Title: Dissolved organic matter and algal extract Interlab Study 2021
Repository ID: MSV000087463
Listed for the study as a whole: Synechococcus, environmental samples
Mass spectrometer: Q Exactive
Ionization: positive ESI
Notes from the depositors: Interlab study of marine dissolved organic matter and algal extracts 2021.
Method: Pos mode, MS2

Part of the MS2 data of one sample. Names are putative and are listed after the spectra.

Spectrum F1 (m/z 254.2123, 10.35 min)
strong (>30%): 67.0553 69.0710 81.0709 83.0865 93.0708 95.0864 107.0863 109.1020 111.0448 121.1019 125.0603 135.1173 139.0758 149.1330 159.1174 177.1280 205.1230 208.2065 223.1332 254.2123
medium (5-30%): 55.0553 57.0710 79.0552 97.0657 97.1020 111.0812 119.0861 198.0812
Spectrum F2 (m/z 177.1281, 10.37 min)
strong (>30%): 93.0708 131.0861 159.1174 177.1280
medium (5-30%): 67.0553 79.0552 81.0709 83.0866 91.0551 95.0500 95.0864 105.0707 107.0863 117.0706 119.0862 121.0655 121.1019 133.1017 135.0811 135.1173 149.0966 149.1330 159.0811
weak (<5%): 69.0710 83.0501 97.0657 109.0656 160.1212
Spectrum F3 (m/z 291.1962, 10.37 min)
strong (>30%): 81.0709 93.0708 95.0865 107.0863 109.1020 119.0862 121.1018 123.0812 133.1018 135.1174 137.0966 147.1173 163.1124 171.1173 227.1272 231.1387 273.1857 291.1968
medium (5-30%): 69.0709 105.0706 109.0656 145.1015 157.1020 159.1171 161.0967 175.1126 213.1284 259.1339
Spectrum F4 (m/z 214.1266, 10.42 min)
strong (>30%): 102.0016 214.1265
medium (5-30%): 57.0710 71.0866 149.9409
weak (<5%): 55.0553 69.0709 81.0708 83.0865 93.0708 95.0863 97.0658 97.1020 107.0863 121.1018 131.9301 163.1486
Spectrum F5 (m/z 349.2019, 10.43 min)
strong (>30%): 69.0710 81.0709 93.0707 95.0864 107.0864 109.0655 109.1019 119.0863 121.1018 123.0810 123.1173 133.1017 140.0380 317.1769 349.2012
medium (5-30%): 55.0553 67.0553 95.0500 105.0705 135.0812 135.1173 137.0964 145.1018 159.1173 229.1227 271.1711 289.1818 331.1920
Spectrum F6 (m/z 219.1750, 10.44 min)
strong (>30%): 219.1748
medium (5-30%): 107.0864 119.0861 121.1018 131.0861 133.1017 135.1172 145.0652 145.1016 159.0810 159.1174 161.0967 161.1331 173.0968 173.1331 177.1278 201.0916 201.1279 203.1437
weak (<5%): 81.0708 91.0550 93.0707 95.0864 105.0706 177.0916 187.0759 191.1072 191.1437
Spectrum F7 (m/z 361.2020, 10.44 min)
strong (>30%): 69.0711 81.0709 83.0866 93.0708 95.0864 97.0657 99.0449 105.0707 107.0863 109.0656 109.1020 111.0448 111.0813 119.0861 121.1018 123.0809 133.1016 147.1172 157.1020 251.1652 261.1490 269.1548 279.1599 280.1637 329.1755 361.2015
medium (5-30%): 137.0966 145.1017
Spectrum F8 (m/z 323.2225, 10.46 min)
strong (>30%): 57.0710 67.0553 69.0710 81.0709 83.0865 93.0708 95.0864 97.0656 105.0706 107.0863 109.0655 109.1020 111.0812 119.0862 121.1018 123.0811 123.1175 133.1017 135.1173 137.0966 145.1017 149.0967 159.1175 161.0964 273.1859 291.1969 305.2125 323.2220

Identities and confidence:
F1 (254.2123): The ion is C15H28NO2+.
Assigned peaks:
- 55.0553 = C4H7+ loss of C11H21NO2
- 57.0710 = C4H9+ loss of C11H19NO2
- 67.0553 = C5H7+ loss of C10H21NO2
- 69.0710 = C5H9+ loss of C10H19NO2
- 79.0552 = C6H7+ loss of C9H21NO2
- 81.0709 = C6H9+ loss of C9H19NO2
- 83.0865 = C6H11+ loss of C9H17NO2
- 93.0708 = C7H9+ loss of C8H19NO2
- 95.0864 = C7H11+ loss of C8H17NO2
- 97.0657 = C6H9O+ loss of C9H19NO
- 97.1020 = C7H13+ loss of C8H15NO2
- 107.0863 = C8H11+ loss of C7H17NO2
- 109.1020 = C8H13+ loss of C7H15NO2
- 111.0448 = C6H7O2+ loss of C9H21N
- 111.0812 = C7H11O+ loss of C8H17NO
- 119.0861 = C9H11+ loss of C6H17NO2
- 125.0603 = C7H9O2+ loss of C8H19N
- 135.1173 = C10H15+ loss of C5H13NO2
- 139.0758 = C8H11O2+ loss of C7H17N
- 149.1330 = C11H17+ loss of C4H11NO2
- 159.1174 = C12H15+ loss of C3H13NO2
- 177.1280 = C12H17O+ loss of C3H11NO
- 208.2065 = C14H26N+ loss of CH2O2
- 254.2123 = C15H28NO2+ precursor
F2 (177.1281): The ion is C12H17O+.
Assigned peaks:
- 67.0553 = C5H7+ loss of C7H10O
- 69.0710 = C5H9+ loss of C7H8O
- 79.0552 = C6H7+ loss of C6H10O
- 81.0709 = C6H9+ loss of C6H8O
- 83.0501 = C5H7O+ loss of C7H10
- 83.0866 = C6H11+ loss of C6H6O
- 91.0551 = C7H7+ loss of C5H10O
- 93.0708 = C7H9+ loss of C5H8O
- 95.0500 = C6H7O+ loss of C6H10
- 95.0864 = C7H11+ loss of C5H6O
- 97.0657 = C6H9O+ loss of C6H8
- 105.0707 = C8H9+ loss of C4H8O
- 107.0863 = C8H11+ loss of C4H6O
- 109.0656 = C7H9O+ loss of C5H8
- 117.0706 = C9H9+ loss of C3H8O
- 119.0862 = C9H11+ loss of C3H6O
- 121.0655 = C8H9O+ loss of C4H8
- 131.0861 = C10H11+ loss of C2H6O
- 135.0811 = C9H11O+ loss of C3H6
- 135.1173 = C10H15+ loss of C2H2O
- 149.0966 = C10H13O+ loss of C2H4
- 149.1330 = C11H17+ loss of CO
- 159.1174 = C12H15+ loss of H2O
- 177.1280 = C12H17O+ precursor
F3 (291.1962): The ion is C18H27O3+.
Assigned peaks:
- 69.0709 = C5H9+
- 81.0709 = C6H9+
- 93.0708 = C7H9+ loss of C11H18O3
- 95.0865 = C7H11+ loss of C11H16O3
- 105.0706 = C8H9+ loss of C10H18O3
- 107.0863 = C8H11+ loss of C10H16O3
- 109.0656 = C7H9O+ loss of C11H18O2
- 109.1020 = C8H13+ loss of C10H14O3
- 119.0862 = C9H11+ loss of C9H16O3
- 135.1174 = C10H15+ loss of C8H12O3
- 137.0966 = C9H13O+ loss of C9H14O2
- 145.1015 = C11H13+ loss of C7H14O3
- 147.1173 = C11H15+ loss of C7H12O3
- 157.1020 = C12H13+ loss of C6H14O3
- 159.1171 = C12H15+ loss of C6H12O3
- 161.0967 = C11H13O+ loss of C7H14O2
- 163.1124 = C11H15O+ loss of C7H12O2
- 171.1173 = C13H15+ loss of C5H12O3
- 175.1126 = C12H15O+ loss of C6H12O2
- 213.1284 = C15H17O+ loss of C3H10O2
- 231.1387 = C15H19O2+ loss of C3H8O
- 273.1857 = C18H25O2+ loss of H2O
- 291.1968 = C18H27O3+ precursor
F4 (214.1266): C11H19NOS, seen as [M+H]+; assigned to Octhilinone, CCCCCCCCn1sccc1=O.
Candidates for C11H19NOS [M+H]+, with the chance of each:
- 93% Octhilinone, CCCCCCCCn1sccc1=O
- 7% none of these
Assigned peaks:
- 57.0710 = C4H9+ (piece *CCCC)
- 71.0866 = C5H11+ (piece *CCCCC)
- 102.0016 = C3H4NOS+ loss of C8H16
- 214.1265 = C11H20NOS+ precursor
F5 (349.2019): The ion is C20H29O5+.
Assigned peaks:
- 55.0553 = C4H7+
- 67.0553 = C5H7+
- 69.0710 = C5H9+
- 81.0709 = C6H9+
- 93.0707 = C7H9+
- 95.0500 = C6H7O+
- 95.0864 = C7H11+
- 105.0705 = C8H9+
- 107.0864 = C8H11+
- 109.0655 = C7H9O+
- 109.1019 = C8H13+
- 119.0863 = C9H11+
- 123.1173 = C9H15+
- 135.0812 = C9H11O+
- 135.1173 = C10H15+
- 137.0964 = C9H13O+
- 145.1018 = C11H13+
- 159.1173 = C12H15+ loss of C8H14O5
- 229.1227 = C15H17O2+ loss of C5H12O3
- 271.1711 = C18H23O2+ loss of C2H6O3
- 289.1818 = C18H25O3+ loss of C2H4O2
- 317.1769 = C19H25O4+ loss of CH4O
- 331.1920 = C20H27O4+ loss of H2O
- 349.2012 = C20H29O5+ precursor
F6 (219.1750): The ion is C15H23O+.
Assigned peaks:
- 81.0708 = C6H9+ loss of C9H14O
- 91.0550 = C7H7+ loss of C8H16O
- 93.0707 = C7H9+ loss of C8H14O
- 95.0864 = C7H11+ loss of C8H12O
- 105.0706 = C8H9+ loss of C7H14O
- 107.0864 = C8H11+ loss of C7H12O
- 119.0861 = C9H11+ loss of C6H12O
- 131.0861 = C10H11+ loss of C5H12O
- 135.1172 = C10H15+ loss of C5H8O
- 145.1016 = C11H13+ loss of C4H10O
- 159.1174 = C12H15+ loss of C3H8O
- 161.0967 = C11H13O+ loss of C4H10
- 161.1331 = C12H17+ loss of C3H6O
- 173.1331 = C13H17+ loss of C2H6O
- 177.1278 = C12H17O+ loss of C3H6
- 191.1437 = C13H19O+ loss of C2H4
- 203.1437 = C14H19O+ loss of CH4
- 219.1748 = C15H23O+ precursor
F7 (361.2020): The ion is C21H29O5+.
Assigned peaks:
- 69.0711 = C5H9+
- 81.0709 = C6H9+
- 83.0866 = C6H11+
- 93.0708 = C7H9+
- 95.0864 = C7H11+
- 97.0657 = C6H9O+
- 99.0449 = C5H7O2+
- 105.0707 = C8H9+
- 107.0863 = C8H11+
- 109.0656 = C7H9O+
- 109.1020 = C8H13+
- 111.0448 = C6H7O2+
- 111.0813 = C7H11O+
- 119.0861 = C9H11+
- 137.0966 = C9H13O+
- 145.1017 = C11H13+
- 147.1172 = C11H15+
- 157.1020 = C12H13+
- 251.1652 = C15H23O3+ loss of C6H6O2
- 261.1490 = C16H21O3+ loss of C5H8O2
- 269.1548 = C18H21O2+ loss of C3H8O3
- 279.1599 = C16H23O4+ loss of C5H6O
- 329.1755 = C20H25O4+ loss of CH4O
- 361.2015 = C21H29O5+ precursor
F8 (323.2225): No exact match. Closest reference: 5-(1,2,4a,5-tetramethyl-7-oxo-3,4,8,8a-tetrahydro-2H-naphthalen-1-yl)-3-methylpentanoic acid, CC1=CC(=O)CC2C1(C)CCC(C)C2(C)CCC(C)CC(=O)O ([M+H]+ 321.2424), shifted by +1.9793 (+O -CH2). So [M+H]+ of C19H30O4. The formula is firmer than the structure.
Assigned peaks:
- 57.0710 = C4H9+
- 67.0553 = C5H7+
- 69.0710 = C5H9+
- 81.0709 = C6H9+
- 83.0865 = C6H11+
- 93.0708 = C7H9+
- 95.0864 = C7H11+
- 97.0656 = C6H9O+
- 105.0706 = C8H9+
- 107.0863 = C8H11+
- 109.0655 = C7H9O+
- 109.1020 = C8H13+
- 111.0812 = C7H11O+
- 119.0862 = C9H11+
- 123.1175 = C9H15+
- 135.1173 = C10H15+ loss of C9H16O4
- 137.0966 = C9H13O+ loss of C10H18O3
- 145.1017 = C11H13+ loss of C8H18O4
- 149.0967 = C10H13O+ loss of C9H18O3
- 159.1175 = C12H15+ loss of C7H16O4
- 161.0964 = C11H13O+ loss of C8H18O3
- 323.2220 = C19H31O4+ precursor
